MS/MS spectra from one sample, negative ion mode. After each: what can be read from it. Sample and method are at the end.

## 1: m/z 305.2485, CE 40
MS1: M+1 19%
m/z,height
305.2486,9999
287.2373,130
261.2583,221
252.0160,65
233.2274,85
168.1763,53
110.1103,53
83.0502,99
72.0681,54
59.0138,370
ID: Ion formula C20H33O2-; adduct and structure open. Elutes at 620 s.
Annotated peaks: 305.2486 C20H33O2- precursor; 287.2373 C20H31O- (H2O lost); 261.2583 C19H33- (CO2 lost); 233.2274 C17H29- (C3H4O2 lost); 83.0502 C5H7O-; 59.0138 C2H3O2-

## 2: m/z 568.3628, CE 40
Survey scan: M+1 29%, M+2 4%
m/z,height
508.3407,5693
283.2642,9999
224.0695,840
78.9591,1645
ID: Level 3: LPC 18:0 | C26H54NO7P | [M+HCOO]-. Elutes at 631 s.
Annotated peaks: 508.3407 C25H51NO7P- (C2H4O2 lost); 283.2642 C18H35O2-; 224.0695 C7H15NO5P-; 78.9591 O3P-

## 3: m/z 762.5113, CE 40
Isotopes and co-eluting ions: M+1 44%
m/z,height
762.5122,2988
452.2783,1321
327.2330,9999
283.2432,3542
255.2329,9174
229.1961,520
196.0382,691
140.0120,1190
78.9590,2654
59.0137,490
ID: Fragments are those of a phosphatidylethanolamine. Mass fits PE 16:0_22:6, C43H74NO8P, as [M-H]-. Elutes at 633 s.
Annotated peaks: 762.5122 C43H73NO8P- precursor; 452.2783 C21H43NO7P-; 327.2330 C22H31O2-; 283.2432 C21H31-; 255.2329 C16H31O2-; 229.1961 C17H25-; 196.0382 C5H11NO5P-; 140.0120 C2H7NO4P-; 78.9590 O3P-; 59.0137 C2H3O2-

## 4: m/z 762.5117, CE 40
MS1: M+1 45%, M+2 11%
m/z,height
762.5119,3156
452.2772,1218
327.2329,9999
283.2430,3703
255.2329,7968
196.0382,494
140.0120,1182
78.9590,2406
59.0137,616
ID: Level 3: PE 16:0_22:6 | C43H74NO8P | [M-H]-. Elutes at 637 s.
Annotated peaks: 762.5119 C43H73NO8P- precursor; 452.2772 C21H43NO7P-; 327.2329 C22H31O2-; 283.2430 C21H31-; 255.2329 C16H31O2-; 196.0382 C5H11NO5P-; 140.0120 C2H7NO4P-; 78.9590 O3P-; 59.0137 C2H3O2-

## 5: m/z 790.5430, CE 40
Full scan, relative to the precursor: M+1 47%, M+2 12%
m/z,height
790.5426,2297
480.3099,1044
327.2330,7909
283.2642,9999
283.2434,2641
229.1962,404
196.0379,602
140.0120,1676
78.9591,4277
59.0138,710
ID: [M-H]- of PE 18:0_22:6, C45H78NO8P (rule-based lipid annotation). Elutes at 668 s.
Annotated peaks: 790.5426 C45H77NO8P- precursor; 327.2330 C22H31O2-; 283.2642 C18H35O2-; 283.2434 C21H31-; 229.1962 C17H25-; 196.0379 C5H11NO5P-; 140.0120 C2H7NO4P-; 78.9591 O3P-; 59.0138 C2H3O2-

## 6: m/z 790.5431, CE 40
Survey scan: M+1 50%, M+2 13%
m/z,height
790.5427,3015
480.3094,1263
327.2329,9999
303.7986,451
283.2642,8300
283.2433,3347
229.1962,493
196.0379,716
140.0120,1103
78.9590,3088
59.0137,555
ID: [M-H]- of PE 18:0_22:6, C45H78NO8P (rule-based lipid annotation). Elutes at 671 s.
Annotated peaks: 790.5427 C45H77NO8P- precursor; 480.3094 C23H47NO7P-; 327.2329 C22H31O2-; 283.2642 C18H35O2-; 283.2433 C21H31-; 229.1962 C17H25-; 196.0379 C5H11NO5P-; 140.0120 C2H7NO4P-; 78.9590 O3P-; 59.0137 C2H3O2-

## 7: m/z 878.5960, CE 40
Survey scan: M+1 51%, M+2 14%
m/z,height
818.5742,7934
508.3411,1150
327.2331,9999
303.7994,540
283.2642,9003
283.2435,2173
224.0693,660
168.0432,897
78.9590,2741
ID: Lipid: PC 18:0_22:6 (C48H84NO8P, [M+HCOO]-). Elutes at 678 s.
Annotated peaks: 818.5742 C47H81NO8P- (C2H4O2 lost); 327.2331 C22H31O2-; 283.2642 C18H35O2-; 283.2435 C21H31-; 224.0693 C7H15NO5P-; 168.0432 C4H11NO4P-; 78.9590 O3P-

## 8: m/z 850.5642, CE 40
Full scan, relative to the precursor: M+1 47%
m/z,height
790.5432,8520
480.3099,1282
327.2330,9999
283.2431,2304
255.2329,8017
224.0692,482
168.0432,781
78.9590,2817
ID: Head-group and chain ions give phosphatidylcholine: PC 16:0_22:6, C46H80NO8P, [M+HCOO]-. Double-bond positions are not determined. Elutes at 633 s.
Annotated peaks: 790.5432 C45H77NO8P- (C2H4O2 lost); 327.2330 C22H31O2-; 283.2431 C21H31-; 255.2329 C16H31O2-; 224.0692 C7H15NO5P-; 168.0432 C4H11NO4P-; 78.9590 O3P-

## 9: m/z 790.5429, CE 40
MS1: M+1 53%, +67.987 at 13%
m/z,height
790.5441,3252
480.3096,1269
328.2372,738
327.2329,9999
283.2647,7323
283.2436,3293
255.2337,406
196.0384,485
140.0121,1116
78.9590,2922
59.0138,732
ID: Lipid: PE 18:0_22:6 (C45H78NO8P, [M-H]-). Elutes at 657 s.
Annotated peaks: 790.5441 C45H77NO8P- precursor; 480.3096 C23H47NO7P-; 327.2329 C22H31O2-; 283.2647 C18H35O2-; 283.2436 C21H31-; 255.2337 C16H31O2-; 196.0384 C5H11NO5P-; 140.0121 C2H7NO4P-; 78.9590 O3P-; 59.0138 C2H3O2-

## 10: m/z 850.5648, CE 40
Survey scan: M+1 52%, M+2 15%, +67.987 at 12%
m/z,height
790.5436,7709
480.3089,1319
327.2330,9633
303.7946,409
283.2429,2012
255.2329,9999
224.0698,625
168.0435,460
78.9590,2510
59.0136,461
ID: [M+HCOO]- of PC 16:0_22:6, C46H80NO8P (rule-based lipid annotation). Elutes at 646 s.
Annotated peaks: 480.3089 C23H47NO7P-; 327.2330 C22H31O2-; 283.2429 C21H31-; 255.2329 C16H31O2-; 224.0698 C7H15NO5P-; 168.0435 C4H11NO4P-; 78.9590 O3P-; 59.0136 C2H3O2-

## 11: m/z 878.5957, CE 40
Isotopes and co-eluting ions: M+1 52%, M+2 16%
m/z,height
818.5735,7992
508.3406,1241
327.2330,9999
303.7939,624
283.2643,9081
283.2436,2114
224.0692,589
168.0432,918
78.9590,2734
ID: Fragments are those of a phosphatidylcholine. Mass fits PC 18:0_22:6, C48H84NO8P, as [M+HCOO]-. Elutes at 671 s.
Annotated peaks: 818.5735 C47H81NO8P- (C2H4O2 lost); 508.3406 C25H51NO7P-; 327.2330 C22H31O2-; 283.2643 C18H35O2-; 283.2436 C21H31-; 224.0692 C7H15NO5P-; 168.0432 C4H11NO4P-; 78.9590 O3P-

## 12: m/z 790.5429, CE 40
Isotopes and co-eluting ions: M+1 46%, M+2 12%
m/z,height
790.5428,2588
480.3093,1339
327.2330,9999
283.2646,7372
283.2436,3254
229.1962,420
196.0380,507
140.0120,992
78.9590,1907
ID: Level 3: PE 18:0_22:6 | C45H78NO8P | [M-H]-. Elutes at 677 s.
Annotated peaks: 790.5428 C45H77NO8P- precursor; 480.3093 C23H47NO7P-; 327.2330 C22H31O2-; 283.2646 C18H35O2-; 283.2436 C21H31-; 229.1962 C17H25-; 196.0380 C5H11NO5P-; 140.0120 C2H7NO4P-; 78.9590 O3P-

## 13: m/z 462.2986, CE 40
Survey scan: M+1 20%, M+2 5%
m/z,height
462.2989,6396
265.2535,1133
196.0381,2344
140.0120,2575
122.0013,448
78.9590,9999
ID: Likely formula C23H46NO6P ([M-H]-, ion C23H45NO6P-). Elutes at 617 s.
Annotated peaks: 462.2989 C23H45NO6P- precursor; 265.2535 C18H33O- (C5H12NO5P lost); 196.0381 C5H11NO5P-; 140.0120 C2H7NO4P-; 122.0013 C2H5NO3P-; 78.9590 O3P-

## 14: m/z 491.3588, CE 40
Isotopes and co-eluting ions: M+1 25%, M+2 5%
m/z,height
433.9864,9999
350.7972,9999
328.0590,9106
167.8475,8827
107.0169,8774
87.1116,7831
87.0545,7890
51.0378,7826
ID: No annotation. Elutes at 643 s.

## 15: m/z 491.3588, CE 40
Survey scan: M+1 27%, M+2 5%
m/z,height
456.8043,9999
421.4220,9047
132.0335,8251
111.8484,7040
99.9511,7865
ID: Not annotated. Elutes at 634 s.

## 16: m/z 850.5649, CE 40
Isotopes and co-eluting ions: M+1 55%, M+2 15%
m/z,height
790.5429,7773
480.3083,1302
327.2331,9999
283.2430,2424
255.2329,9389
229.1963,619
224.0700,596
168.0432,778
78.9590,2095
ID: Lipid: PC 16:0_22:6 (C46H80NO8P, [M+HCOO]-). Elutes at 630 s.
Annotated peaks: 790.5429 C45H77NO8P- (C2H4O2 lost); 480.3083 C23H47NO7P-; 327.2331 C22H31O2-; 283.2430 C21H31-; 255.2329 C16H31O2-; 229.1963 C17H25-; 224.0700 C7H15NO5P-; 168.0432 C4H11NO4P-; 78.9590 O3P-

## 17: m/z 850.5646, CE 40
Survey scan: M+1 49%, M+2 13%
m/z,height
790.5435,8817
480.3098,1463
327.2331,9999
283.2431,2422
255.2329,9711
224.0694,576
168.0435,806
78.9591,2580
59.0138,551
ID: Lipid: PC 16:0_22:6 (C46H80NO8P, [M+HCOO]-). Chain lengths come from the fragments; sn-positions and double-bond positions are open. Elutes at 636 s.
Annotated peaks: 327.2331 C22H31O2-; 283.2431 C21H31-; 255.2329 C16H31O2-; 224.0694 C7H15NO5P-; 168.0435 C4H11NO4P-; 78.9591 O3P-; 59.0138 C2H3O2-

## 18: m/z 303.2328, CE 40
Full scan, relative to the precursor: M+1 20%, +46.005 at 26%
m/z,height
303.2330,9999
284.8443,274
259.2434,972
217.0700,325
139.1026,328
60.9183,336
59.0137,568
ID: Ion formula C20H31O2-; adduct and structure open. May be an in-source fragment. Elutes at 626 s.
Annotated peaks: 303.2330 C20H31O2- precursor; 259.2434 C19H31- (CO2 lost); 59.0137 C2H3O2-

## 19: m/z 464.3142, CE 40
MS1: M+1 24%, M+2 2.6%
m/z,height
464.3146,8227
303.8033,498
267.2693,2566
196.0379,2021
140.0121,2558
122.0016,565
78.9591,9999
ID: Ion formula C23H47NO6P-; adduct and structure open. Elutes at 642 s.
Annotated peaks: 464.3146 C23H47NO6P- precursor; 267.2693 C18H35O- (C5H12NO5P lost); 196.0379 C5H11NO5P-; 140.0121 C2H7NO4P-; 122.0016 C2H5NO3P-; 78.9591 O3P-

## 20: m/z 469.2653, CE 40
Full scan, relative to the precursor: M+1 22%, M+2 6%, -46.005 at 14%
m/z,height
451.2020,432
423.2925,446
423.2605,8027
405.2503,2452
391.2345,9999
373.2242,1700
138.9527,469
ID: Precursor ion composition C21H41O11-; no structure assigned. Elutes at 615 s.
Annotated peaks: 423.2605 C20H39O9- (CH2O2 lost); 405.2503 C20H37O8- (CH2O2 + H2O lost); 391.2345 C19H35O8- (C2H6O3 lost); 373.2242 C19H33O7- (C2H8O4 lost)

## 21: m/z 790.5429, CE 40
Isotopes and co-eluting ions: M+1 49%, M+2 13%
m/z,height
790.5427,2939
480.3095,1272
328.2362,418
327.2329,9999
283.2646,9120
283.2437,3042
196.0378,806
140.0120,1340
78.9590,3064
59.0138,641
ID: [M-H]- of PE 18:0_22:6, C45H78NO8P (rule-based lipid annotation). Elutes at 661 s.
Annotated peaks: 790.5427 C45H77NO8P- precursor; 480.3095 C23H47NO7P-; 327.2329 C22H31O2-; 283.2646 C18H35O2-; 283.2437 C21H31-; 196.0378 C5H11NO5P-; 140.0120 C2H7NO4P-; 78.9590 O3P-; 59.0138 C2H3O2-

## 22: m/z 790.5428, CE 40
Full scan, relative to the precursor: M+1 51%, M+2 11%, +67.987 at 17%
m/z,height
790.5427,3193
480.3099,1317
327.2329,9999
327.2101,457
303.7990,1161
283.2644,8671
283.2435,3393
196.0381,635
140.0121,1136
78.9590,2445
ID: phosphatidylethanolamine; PE 18:0_22:6; C45H78NO8P; [M-H]-. Elutes at 680 s.
Annotated peaks: 790.5427 C45H77NO8P- precursor; 327.2329 C22H31O2-; 327.2101 C18H32O3P-; 283.2644 C18H35O2-; 283.2435 C21H31-; 196.0381 C5H11NO5P-; 140.0121 C2H7NO4P-; 78.9590 O3P-

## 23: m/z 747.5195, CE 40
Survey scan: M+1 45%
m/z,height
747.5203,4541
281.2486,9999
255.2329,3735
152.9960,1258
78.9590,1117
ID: Head-group and chain ions give phosphatidylglycerol (or its isomer BMP): PG 16:0_18:1, C40H77O10P, [M-H]-. Elutes at 629 s.
Annotated peaks: 747.5203 C40H76O10P- precursor; 281.2486 C18H33O2-; 255.2329 C16H31O2-; 152.9960 C3H6O5P-; 78.9590 O3P-

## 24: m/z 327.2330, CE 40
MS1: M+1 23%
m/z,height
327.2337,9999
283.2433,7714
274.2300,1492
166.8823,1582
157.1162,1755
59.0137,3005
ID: Ion formula C22H31O2-; adduct and structure open. May be an in-source fragment. Elutes at 627 s.
Annotated peaks: 327.2337 C22H31O2- precursor; 283.2433 C21H31- (CO2 lost); 274.2300 C19H30O-•; 59.0137 C2H3O2-

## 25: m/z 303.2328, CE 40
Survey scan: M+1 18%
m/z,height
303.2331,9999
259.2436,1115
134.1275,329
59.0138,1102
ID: Ion formula C20H31O2-; adduct and structure open. May be an in-source fragment. Elutes at 630 s.
Annotated peaks: 303.2331 C20H31O2- precursor; 259.2436 C19H31- (CO2 lost); 59.0138 C2H3O2-

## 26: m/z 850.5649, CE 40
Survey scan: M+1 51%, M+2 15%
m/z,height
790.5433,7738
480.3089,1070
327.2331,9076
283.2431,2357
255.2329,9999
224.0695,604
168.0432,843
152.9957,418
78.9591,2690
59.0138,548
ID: phosphatidylcholine; PC 16:0_22:6; C46H80NO8P; [M+HCOO]-. Elutes at 643 s.
Annotated peaks: 790.5433 C45H77NO8P- (C2H4O2 lost); 480.3089 C23H47NO7P-; 327.2331 C22H31O2-; 283.2431 C21H31-; 255.2329 C16H31O2-; 224.0695 C7H15NO5P-; 168.0432 C4H11NO4P-; 152.9957 C3H6O5P-; 78.9591 O3P-; 59.0138 C2H3O2-

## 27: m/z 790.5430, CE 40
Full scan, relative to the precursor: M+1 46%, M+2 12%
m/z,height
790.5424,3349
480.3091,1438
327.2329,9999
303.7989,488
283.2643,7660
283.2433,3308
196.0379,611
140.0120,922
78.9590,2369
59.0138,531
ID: Fragments are those of a phosphatidylethanolamine. Mass fits PE 18:0_22:6, C45H78NO8P, as [M-H]-. Elutes at 674 s.
Annotated peaks: 790.5424 C45H77NO8P- precursor; 480.3091 C23H47NO7P-; 327.2329 C22H31O2-; 283.2643 C18H35O2-; 283.2433 C21H31-; 196.0379 C5H11NO5P-; 140.0120 C2H7NO4P-; 78.9590 O3P-; 59.0138 C2H3O2-

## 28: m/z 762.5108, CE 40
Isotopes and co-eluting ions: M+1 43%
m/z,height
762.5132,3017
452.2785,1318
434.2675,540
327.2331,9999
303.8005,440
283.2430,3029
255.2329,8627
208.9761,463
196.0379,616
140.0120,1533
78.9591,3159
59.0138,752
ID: Lipid: PE 16:0_22:6 (C43H74NO8P, [M-H]-). Elutes at 626 s.
Annotated peaks: 762.5132 C43H73NO8P- precursor; 452.2785 C21H43NO7P-; 434.2675 C21H41NO6P-; 327.2331 C22H31O2-; 283.2430 C21H31-; 255.2329 C16H31O2-; 196.0379 C5H11NO5P-; 140.0120 C2H7NO4P-; 78.9591 O3P-; 59.0138 C2H3O2-

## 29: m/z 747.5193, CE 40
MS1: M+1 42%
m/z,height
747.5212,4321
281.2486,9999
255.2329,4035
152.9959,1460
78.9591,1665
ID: [M-H]- of PG 16:0_18:1, C40H77O10P (rule-based lipid annotation). Elutes at 625 s.
Annotated peaks: 747.5212 C40H76O10P- precursor; 281.2486 C18H33O2-; 255.2329 C16H31O2-; 152.9959 C3H6O5P-; 78.9591 O3P-

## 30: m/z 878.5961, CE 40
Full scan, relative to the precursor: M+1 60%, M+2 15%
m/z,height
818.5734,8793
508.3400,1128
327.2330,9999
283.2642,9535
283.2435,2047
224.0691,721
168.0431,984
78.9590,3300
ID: Lipid: PC 18:0_22:6 (C48H84NO8P, [M+HCOO]-). Double-bond positions are not determined. Elutes at 668 s.
Annotated peaks: 818.5734 C47H81NO8P- (C2H4O2 lost); 508.3400 C25H51NO7P-; 327.2330 C22H31O2-; 283.2642 C18H35O2-; 283.2435 C21H31-; 224.0691 C7H15NO5P-; 168.0431 C4H11NO4P-; 78.9590 O3P-

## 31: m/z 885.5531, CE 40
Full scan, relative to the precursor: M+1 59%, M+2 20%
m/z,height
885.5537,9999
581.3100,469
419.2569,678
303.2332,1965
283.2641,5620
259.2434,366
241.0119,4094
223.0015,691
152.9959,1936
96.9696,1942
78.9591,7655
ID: Lipid: PI 18:0_20:4 (C47H83O13P, [M-H]-). Elutes at 653 s.
Annotated peaks: 885.5537 C47H82O13P- precursor; 581.3100 C27H50O11P-; 419.2569 C21H40O6P-; 303.2332 C20H31O2-; 283.2641 C18H35O2-; 259.2434 C19H31-; 241.0119 C6H10O8P-; 223.0015 C6H8O7P-; 152.9959 C3H6O5P-; 96.9696 H2O4P-; 78.9591 O3P-

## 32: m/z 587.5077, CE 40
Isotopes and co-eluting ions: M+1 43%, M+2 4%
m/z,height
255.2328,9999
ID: Unknown. Elutes at 619 s.

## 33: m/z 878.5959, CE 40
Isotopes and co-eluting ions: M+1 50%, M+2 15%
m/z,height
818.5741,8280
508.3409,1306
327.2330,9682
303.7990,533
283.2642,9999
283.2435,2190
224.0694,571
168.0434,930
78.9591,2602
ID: Head-group and chain ions give phosphatidylcholine: PC 18:0_22:6, C48H84NO8P, [M+HCOO]-. Chain lengths come from the fragments; sn-positions and double-bond positions are open. Elutes at 675 s.
Annotated peaks: 818.5741 C47H81NO8P- (C2H4O2 lost); 508.3409 C25H51NO7P-; 327.2330 C22H31O2-; 283.2642 C18H35O2-; 283.2435 C21H31-; 224.0694 C7H15NO5P-; 168.0434 C4H11NO4P-; 78.9591 O3P-

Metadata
Species: Homo sapiens
Acquired on: Thermo Q Exactive HF-X Orbitrap
Material: monocytes (cultured cells)
Treatment: beta-glucan plus physiologic carbon sources
Method: reversed phase C18, negative mode
This injection: chromatography: Reversed phase; ACQUITY UPLC BEH C18 (100 x 2.1mm,1.7um); sample source: Cultured cells
Study: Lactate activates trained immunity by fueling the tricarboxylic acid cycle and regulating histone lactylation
